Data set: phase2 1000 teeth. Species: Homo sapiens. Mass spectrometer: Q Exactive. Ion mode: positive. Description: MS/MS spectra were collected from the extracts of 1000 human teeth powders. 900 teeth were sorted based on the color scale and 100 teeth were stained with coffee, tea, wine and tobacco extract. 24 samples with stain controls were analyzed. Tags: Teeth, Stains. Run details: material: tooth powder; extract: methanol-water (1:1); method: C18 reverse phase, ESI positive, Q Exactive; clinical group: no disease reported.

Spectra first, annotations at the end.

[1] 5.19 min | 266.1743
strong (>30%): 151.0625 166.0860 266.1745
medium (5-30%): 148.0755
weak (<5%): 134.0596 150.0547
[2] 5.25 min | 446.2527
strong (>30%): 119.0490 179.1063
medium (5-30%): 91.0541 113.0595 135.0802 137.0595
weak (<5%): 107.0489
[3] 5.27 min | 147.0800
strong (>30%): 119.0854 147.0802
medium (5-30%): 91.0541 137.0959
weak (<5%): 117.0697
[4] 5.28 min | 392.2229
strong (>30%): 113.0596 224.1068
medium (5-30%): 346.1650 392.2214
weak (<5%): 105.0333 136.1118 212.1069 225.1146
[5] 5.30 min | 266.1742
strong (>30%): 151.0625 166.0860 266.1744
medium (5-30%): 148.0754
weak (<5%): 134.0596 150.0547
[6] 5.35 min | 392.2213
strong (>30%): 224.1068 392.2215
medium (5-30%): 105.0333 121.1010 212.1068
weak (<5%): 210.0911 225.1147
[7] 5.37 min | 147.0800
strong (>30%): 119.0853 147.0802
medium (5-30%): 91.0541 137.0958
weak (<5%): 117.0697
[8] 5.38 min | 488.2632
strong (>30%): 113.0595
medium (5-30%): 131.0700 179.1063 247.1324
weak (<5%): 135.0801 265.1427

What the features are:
1 (266.1743): Likely formula C15H23NO3 ([M+H]+, ion C15H24NO3+). Likely class: Benzene and substituted derivatives.
Peak formulas, by exact mass: 148.0755 = C9H10NO+ | 151.0625 = C8H9NO2+• | 166.0860 = C9H12NO2+ | 266.1745 = precursor
Ranked candidates for C15H23NO3 [M+H]+: 46% 2-butoxyethyl 4-(dimethylamino)benzoate, CCCCOCCOC(=O)c1ccc(N(C)C)cc1 | 23% 6-hydroxyhexyl 4-(dimethylamino)benzoate, CN(C)c1ccc(C(=O)OCCCCCCO)cc1 | 31% something else
2 (446.2527): Ion formula probably C25H36NO6+.
Peak formulas, by exact mass: 91.0541 = C7H7+ | 113.0595 = C6H9O2+ | 119.0490 = C8H7O+ | 135.0802 = C9H11O+ | 137.0595 = C8H9O2+ | 179.1063 = C11H15O2+
3 (147.0800): The ion is C10H11O+. May be an in-source fragment.
Peak formulas, by exact mass: 91.0541 = C7H7+ (loss of C3H4O) | 117.0697 = C9H9+ (loss of CH2O) | 119.0854 = C9H11+ (loss of CO) | 147.0802 = precursor
4 (392.2229): The ion is C25H30NO3+. Confidence 0.99.
Peak formulas, by exact mass: 113.0596 = C6H9O2+ | 224.1068 = C15H14NO+ | 392.2214 = precursor
5 (266.1742): The ion is C15H24NO3+. Likely class: Benzene and substituted derivatives.
Peak formulas, by exact mass: 148.0754 = C9H10NO+ | 151.0625 = C8H9NO2+• | 166.0860 = C9H12NO2+ | 266.1744 = precursor
6 (392.2213): The ion is C25H30NO3+. Likely class: Benzene and substituted derivatives. Confidence 0.99.
Peak formulas, by exact mass: 105.0333 = C7H5O+ | 121.1010 = C9H13+ | 212.1068 = C14H14NO+ | 224.1068 = C15H14NO+ | 392.2215 = precursor
7 (147.0800): The ion is C10H11O+. Likely class: Benzene and substituted derivatives.
Peak formulas, by exact mass: 91.0541 = C7H7+ (loss of C3H4O) | 119.0853 = C9H11+ (loss of CO) | 147.0802 = precursor
8 (488.2632): The ion is C27H38NO7+.
Peak formulas, by exact mass: 113.0595 = C6H9O2+ | 131.0700 = C6H11O3+ | 179.1063 = C11H15O2+ | 247.1324 = C15H19O3+ | 265.1427 = C15H21O4+
